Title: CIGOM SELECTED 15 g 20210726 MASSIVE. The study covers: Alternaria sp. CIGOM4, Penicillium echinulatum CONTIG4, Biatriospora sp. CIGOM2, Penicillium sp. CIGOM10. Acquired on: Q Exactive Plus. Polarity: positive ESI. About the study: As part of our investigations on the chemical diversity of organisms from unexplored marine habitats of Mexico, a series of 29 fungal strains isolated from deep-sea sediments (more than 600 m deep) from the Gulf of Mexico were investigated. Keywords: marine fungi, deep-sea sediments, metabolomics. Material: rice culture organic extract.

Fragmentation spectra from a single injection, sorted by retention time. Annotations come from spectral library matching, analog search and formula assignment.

{"spectrum_id": 1, "precursor_mz": 409.3098, "charge_state": "1+", "rt_seconds": 513, "msms": [[57.0703,227,"C4H9+"],[67.0545,68,"C5H7+"],[69.0701,1000,"C5H9+"],[71.0857,65,"C5H11+"],[72.0445,58],[81.0700,238,"C6H9+"],[83.0856,389,"C6H11+"],[86.0965,86],[93.0698,76,"C7H9+"],[95.0856,214,"C7H11+"],[97.1012,134,"C7H13+"],[107.0855,84,"C8H11+"],[109.1013,192,"C8H13+"],[111.1171,57,"C8H15+"],[121.1016,95,"C9H13+"],[123.1167,104,"C9H15+"],[125.1326,113,"C9H17+"],[128.1071,279],[133.1013,69,"C10H13+"],[135.1170,87,"C10H15+"],[146.1176,752],[147.1171,73,"C11H15+"],[161.1323,62,"C12H17+"],[163.1482,57,"C12H19+"],[173.0965,69,"C12H13O+"],[191.1066,130,"C12H15O2+"],[197.1328,75,"C15H17+"],[227.1429,58,"C16H19O+"],[265.1578,70,"C19H21O+"],[267.1747,146,"C19H23O+"],[285.1850,94,"C19H25O2+"],[287.2005,94,"C19H27O2+"],[319.2988,70],[363.3037,109,"C27H39+"],[391.2991,125,"C28H39O+"],[409.3139,347,"C28H41O2+ (precursor)"]]}
Assignment: Ion formula C28H41O2+; adduct and structure open. Estimated probability 0.99.

{"spectrum_id": 2, "precursor_mz": 446.3268, "charge_state": "1+", "rt_seconds": 518, "msms": [[56.0498,62,"C3H6N+"],[57.0702,36],[69.0700,37],[72.0445,56,"C3H6NO+"],[83.0855,34],[84.0445,117,"C4H6NO+"],[86.0601,56,"C4H8NO+"],[91.0543,430,"C7H7+"],[92.0576,30],[95.0854,43,"C7H11+"],[106.0652,31],[120.0807,47,"C8H10N+"],[135.0439,63,"C8H7O2+"],[148.0757,311,"C9H10NO+"],[150.0916,43,"C9H12NO+"],[162.0914,745,"C10H12NO+"],[163.0860,468],[164.0902,38],[176.0707,426,"C10H10NO2+"],[177.0740,48],[190.0863,670,"C11H12NO2+"],[191.0897,60],[265.2529,42,"C18H33O+"],[282.2793,78,"C18H36NO+"],[294.2784,46,"C19H36NO+"],[312.2896,76,"C19H38NO2+"],[370.3106,110,"C25H40NO+"],[371.3135,30],[388.3210,355,"C25H42NO2+"],[389.3245,87],[398.3053,112,"C26H40NO2+"],[400.3220,72,"C26H42NO2+"],[416.3165,39],[418.3316,1000,"C26H44NO3+"],[419.3349,260],[446.3335,457]]}
Assignment: Ion formula C27H44NO4+; adduct and structure open. Estimated probability 0.91.

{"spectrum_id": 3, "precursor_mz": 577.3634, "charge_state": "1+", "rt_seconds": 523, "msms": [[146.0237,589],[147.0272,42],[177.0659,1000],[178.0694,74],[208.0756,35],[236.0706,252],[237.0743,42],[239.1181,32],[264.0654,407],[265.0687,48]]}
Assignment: Unknown.

{"spectrum_id": 4, "precursor_mz": 395.3306, "charge_state": "1+", "rt_seconds": 523, "msms": [[57.0703,186,"C4H9+"],[67.0544,21],[69.0701,1000,"C5H9+"],[70.0733,43],[81.0699,53,"C6H9+"],[83.0856,290,"C6H11+"],[95.0856,43,"C7H11+"],[107.0857,22],[109.1013,56,"C8H13+"],[121.1014,31],[123.1171,27],[125.1326,106,"C9H17+"],[157.1014,25],[171.1171,21],[185.1331,24],[197.1328,32],[199.1481,51,"C15H19+"],[211.1483,53,"C16H19+"],[213.1637,49,"C16H21+"],[223.1480,21],[237.1642,26],[251.1796,97,"C19H23+"],[252.1841,22],[253.1953,69,"C19H25+"],[269.1899,38],[293.2267,54,"C22H29+"],[307.2424,37],[311.2384,42],[325.2530,20],[377.3198,67,"C28H41+"],[395.3313,86,"C28H43O+ (precursor)"]]}
Assignment: Ion formula C28H43O+; adduct and structure open. Likely class: Steroids and steroid derivatives. Estimated probability 1.00.

{"spectrum_id": 5, "precursor_mz": 429.3361, "charge_state": "1+", "rt_seconds": 523, "msms": [[57.0703,186,"C4H9+"],[69.0701,1000,"C5H9+"],[81.0699,270,"C6H9+"],[83.0856,326,"C6H11+"],[93.0699,81,"C7H9+"],[95.0856,148,"C7H11+"],[97.1013,87,"C7H13+"],[105.0699,55,"C8H9+"],[107.0856,175,"C8H11+"],[109.1012,133,"C8H13+"],[119.0856,55,"C9H11+"],[121.1013,107,"C9H13+"],[123.1168,77,"C9H15+"],[125.1325,127],[133.1012,92,"C10H13+"],[135.1168,98,"C10H15+"],[145.1012,62,"C11H13+"],[147.1166,89,"C11H15+"],[149.1328,73,"C11H17+"],[159.1170,63,"C12H15+"],[161.1329,69,"C12H17+"],[163.1478,65,"C12H19+"],[173.0961,112,"C12H13O+"],[175.1119,354,"C12H15O+"],[177.1280,103],[187.1118,120,"C13H15O+"],[187.1480,52,"C14H19+"],[189.1275,79,"C13H17O+"],[191.1067,170,"C12H15O2+"],[215.1434,62,"C15H19O+"],[269.1895,154,"C19H25O+"],[287.2025,60],[393.3152,351,"C28H41O+"],[394.3176,121],[411.3264,152,"C28H43O2+"],[412.3285,50]]}
Assignment: C28H44O3, [M+H]+: Ergosterol peroxide or an isomer (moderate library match). CC(C)C(C)C=CC(C)C1CCC2C1(C)CCC1C23C=CC2(CC(O)CCC12C)OO3

{"spectrum_id": 6, "precursor_mz": 631.4906, "charge_state": "1+", "rt_seconds": 528, "msms": [[59.0608,26],[59.9973,26],[101.0710,33],[321.2397,445,"C18H34NaO3+"],[322.2441,64],[333.2399,1000,"C19H34NaO3+"],[334.2431,176],[631.4949,42,"C37H68NaO6+ (precursor)"]]}
Assignment: Ion C37H68NaO6+, likely [M+Na]+ of C37H68O6; structure open. Likely class: Fatty Acyls. Estimated probability 0.90.
Chance of each structure for C37H68O6 [M+Na]+: CCCCCCC(O)CC=CCCCCCCCC(=O)OCOC(=O)CCCCCCCC=CCC(O)CCCCCC, p=35%; CCCCCC=CCC(O)CCCCCCCCC(=O)OCOC(=O)CCCCCCCCC(O)CC=CCCCCC, p=6%; not listed, p=59%

{"spectrum_id": 7, "precursor_mz": 142.0976, "charge_state": "1+", "rt_seconds": 533, "msms": [[56.0499,26],[59.0607,1000,"C2H7N2+"],[60.0447,410,"C2H6NO+"],[69.0701,23],[70.0652,28],[90.0372,20],[100.0869,197,"C4H10N3+"],[101.0709,249,"C4H9N2O+"],[118.9671,28],[142.0971,49,"C6H12N3O+ (precursor)"]]}
Assignment: Ion C6H12N3O+, likely [M+H]+ of C6H11N3O; structure open. Estimated probability 0.93.

{"spectrum_id": 8, "precursor_mz": 338.3412, "charge_state": "1+", "rt_seconds": 533, "msms": [[55.0545,102],[57.0703,583,"C4H9+"],[67.0545,179,"C5H7+"],[69.0700,613,"C5H9+"],[71.0856,507,"C5H11+"],[81.0699,483,"C6H9+"],[83.0856,940,"C6H11+"],[85.1013,335,"C6H13+"],[86.0601,155,"C4H8NO+"],[93.0700,126,"C7H9+"],[95.0856,562,"C7H11+"],[97.0649,207,"C6H9O+"],[97.1012,1000,"C7H13+"],[100.0758,299,"C5H10NO+"],[107.0855,169,"C8H11+"],[109.1013,409,"C8H13+"],[111.0805,273,"C7H11O+"],[111.1169,563,"C8H15+"],[114.0914,341,"C6H12NO+"],[121.1012,349,"C9H13+"],[123.1168,262,"C9H15+"],[125.0963,202,"C8H13O+"],[125.1326,207,"C9H17+"],[128.1071,283,"C7H14NO+"],[135.1169,454,"C10H15+"],[139.1118,157,"C9H15O+"],[142.1225,159,"C8H16NO+"],[149.1325,323,"C11H17+"],[153.1276,117,"C10H17O+"],[156.1384,104,"C9H18NO+"],[163.1479,193,"C12H19+"],[170.1538,109,"C10H20NO+"],[177.1639,109,"C13H21+"],[303.3045,353,"C22H39+"],[321.3147,313,"C22H41O+"],[338.3414,500,"C22H44NO+ (precursor)"]]}
Assignment: Lipid FA 22:1 amide (C22H43NO, [M+H]+), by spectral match. The chain is known only by its carbons and double bonds.

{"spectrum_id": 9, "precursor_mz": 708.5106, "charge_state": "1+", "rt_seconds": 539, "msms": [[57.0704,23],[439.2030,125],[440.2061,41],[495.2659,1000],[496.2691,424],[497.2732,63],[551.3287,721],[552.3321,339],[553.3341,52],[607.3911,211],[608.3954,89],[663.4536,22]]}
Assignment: No annotation.

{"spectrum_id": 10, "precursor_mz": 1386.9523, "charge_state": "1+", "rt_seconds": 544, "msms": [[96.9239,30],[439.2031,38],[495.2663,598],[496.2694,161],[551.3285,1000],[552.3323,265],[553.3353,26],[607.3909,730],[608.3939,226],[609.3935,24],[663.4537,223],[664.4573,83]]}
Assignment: Unknown.

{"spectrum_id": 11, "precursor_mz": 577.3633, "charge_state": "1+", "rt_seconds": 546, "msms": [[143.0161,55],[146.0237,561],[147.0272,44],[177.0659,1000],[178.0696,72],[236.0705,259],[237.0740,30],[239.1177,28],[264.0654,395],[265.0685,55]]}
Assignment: No confident match or formula.

{"spectrum_id": 12, "precursor_mz": 429.3728, "charge_state": "1+", "rt_seconds": 554, "msms": [[57.0703,48,"C4H9+"],[69.0700,56,"C5H9+"],[71.0857,66,"C5H11+"],[81.0700,126,"C6H9+"],[83.0855,46,"C6H11+"],[85.1012,54,"C6H13+"],[93.0699,17,"C7H9+"],[95.0856,99,"C7H11+"],[96.9242,20],[97.1012,45,"C7H13+"],[107.0856,36,"C8H11+"],[109.1010,70,"C8H13+"],[111.1166,59,"C8H15+"],[121.1014,39,"C9H13+"],[123.1170,22,"C9H15+"],[133.1012,17,"C10H13+"],[135.1167,42,"C10H15+"],[137.1315,18],[145.1009,37,"C11H13+"],[147.1171,18,"C11H15+"],[149.1322,14,"C11H17+"],[157.1010,16,"C12H13+"],[159.1168,43,"C12H15+"],[163.1478,16,"C12H19+"],[173.1319,22,"C13H17+"],[175.1117,89,"C12H15O+"],[185.1307,13],[191.0818,49],[201.1638,15,"C15H21+"],[215.1415,15],[253.1932,18],[311.2937,57,"C20H39O2+"],[393.3517,109,"C29H45+"],[411.3625,180,"C29H47O+"],[412.3646,59],[429.3724,1000,"C29H49O2+ (precursor)"]]}
Assignment: Ion C29H49O2+, likely [M+H]+ of C29H48O2; structure open. Likely class: Steroids and steroid derivatives. Estimated probability 0.82.
Chance of each structure for C29H48O2 [M+H]+: CCC(CCC(C)C1CCC2C3C(=O)C=C4CC(O)CCC4(C)C3CCC12C)C(C)C, p=23%; 6alpha-hydroxystigmast-4-en-3-one, CCC(CCC(C)C1CCC2C3CC(O)C4=CC(=O)CCC4(C)C3CCC12C)C(C)C, p=10%; CCC(CCC(C)C1CCC2C3C(C=O)=C4CC(O)CCC4(C)C3CCC12C)C(C)C, p=5%; not listed, p=62%

{"spectrum_id": 13, "precursor_mz": 399.2508, "charge_state": "1+", "rt_seconds": 557, "msms": [[55.0547,263,"C4H7+"],[57.0703,1000,"C4H9+ from *CCCC"],[58.0735,50],[59.0496,69,"C3H7O+"],[71.0858,37],[83.0855,432,"C6H11+"],[95.0855,51],[96.9238,101],[98.9843,151,"H4O4P+"],[101.0710,58],[101.0962,673,"C6H13O+ from *CCOCCCC"],[102.0995,48],[125.0008,49,"C2H6O4P+"],[126.0017,38],[142.1231,50],[143.0106,302,"C2H8O5P+"],[149.0232,70],[199.0732,526,"C6H16O5P+"],[292.1275,37],[309.2800,64],[311.2921,71]]}
Assignment: C18H39O7P, seen as [M+H]+. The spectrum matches Tri(butoxyethyl)phosphate, CCCCOCCOP(=O)(OCCOCCCC)OCCOCCCC (MSI level 2). No standard was run, so an isomer is possible.

{"spectrum_id": 14, "precursor_mz": 142.0977, "charge_state": "1+", "rt_seconds": 559, "msms": [[56.0499,39],[59.0607,1000,"C2H7N2+"],[60.0448,463,"C2H6NO+"],[84.0812,43,"C5H10N+"],[90.0377,50],[96.9231,38],[100.0869,148,"C4H10N3+"],[101.0711,306,"C4H9N2O+"],[101.0901,42],[118.9675,30],[142.0976,48,"C6H12N3O+ (precursor)"]]}
Assignment: Ion formula C6H12N3O+; adduct and structure open. Estimated probability 0.98.

{"spectrum_id": 15, "precursor_mz": 304.2998, "charge_state": "1+", "rt_seconds": 559, "msms": [[58.0655,85,"C3H8N+"],[91.0542,205,"C7H7+"],[135.1146,17],[139.9227,14],[173.9223,17],[212.2369,209,"C14H30N+"],[302.3062,66],[304.2997,1000,"C21H38N+ (precursor)"]]}
Assignment: Benzododecinium, CCCCCCCCCCCC[N+](C)(C)Cc1ccccc1 or a close isomer (C21H38N, [M]+). Estimated probability 0.93.
Chance of each structure for C21H38N [M]+: Benzododecinium, CCCCCCCCCCCC[N+](C)(C)Cc1ccccc1, p=47%; not listed, p=53%

{"spectrum_id": 16, "precursor_mz": 517.3924, "charge_state": "1+", "rt_seconds": 565, "msms": [[55.0182,22],[57.0703,330,"C4H9+"],[69.0700,62,"C5H9+"],[71.0857,238,"C5H11+"],[73.0285,231,"C3H5O2+"],[83.0855,25],[85.1012,145,"C6H13+"],[97.1012,77,"C7H13+"],[101.0710,24],[105.0006,1000,"C3H5O2S+"],[123.0108,27]]}
Assignment: Ion formula C29H57O5S+; adduct and structure open. Likely class: Carboxylic acids and derivatives. Estimated probability 0.96.

{"spectrum_id": 17, "precursor_mz": 752.5884, "charge_state": "1+", "rt_seconds": 567, "msms": [[57.0702,21],[59.0495,32],[59.0606,28],[96.9237,40],[101.0710,143],[171.1379,58,"C10H19O2+"],[199.1685,96,"C12H23O2+"],[227.2005,1000,"C14H27O2+"],[228.2039,133],[255.2317,89,"C16H31O2+"],[283.2620,48],[750.5339,166]]}
Assignment: Ion C40H82NO11+, likely [M+NH4]+ of C40H78O11; structure open. Estimated probability 0.95.
Chance of each structure for C40H78O11 [M+NH4]+: CCCCCCCCCCCC(=O)OCCOCCOCCOCCOCCOCCOCCOCCOC(=O)CCCCCCCCCCC, p=51%; CCCCCCCCCCCCCC(=O)OCCOCCOCCOCCOCCOCCOCCOCCOC(=O)CCCCCCCCC (in silico), p=6%; not listed, p=43%

{"spectrum_id": 18, "precursor_mz": 708.5385, "charge_state": "1+", "rt_seconds": 567, "msms": [[56.0499,53,"C3H6N+"],[57.0703,68,"C4H9+"],[67.0544,53,"C5H7+"],[69.0701,111,"C5H9+"],[79.0543,42,"C6H7+"],[81.0700,112,"C6H9+"],[83.0857,97,"C6H11+"],[93.0701,49,"C7H9+"],[95.0855,126,"C7H11+"],[97.1013,80,"C7H13+"],[105.0701,49,"C8H9+"],[107.0855,64,"C8H11+"],[109.1012,66,"C8H13+"],[111.1170,47,"C8H15+"],[119.0855,45,"C9H11+"],[121.1013,49,"C9H13+"],[123.1171,45,"C9H15+"],[133.1013,85,"C10H13+"],[147.1168,85,"C11H15+"],[227.2006,1000,"C14H27O2+"],[228.2041,122],[235.2053,61,"C16H27O+"],[252.2322,375,"C16H30NO+"],[253.2354,41],[259.2422,126,"C19H31+"],[276.2686,942,"C19H34N+"],[277.2722,164],[294.2785,83,"C19H36NO+"],[318.2797,41,"C21H36NO+"],[348.2896,94,"C22H38NO2+"],[482.4723,119,"C34H60N+"],[483.4745,52],[498.4673,60,"C34H60NO+"],[510.4678,177,"C35H60NO+"],[511.4675,56],[528.4797,64,"C35H62NO2+"]]}
Assignment: Ion formula C41H74NO8+; adduct and structure open. Estimated probability 0.96.
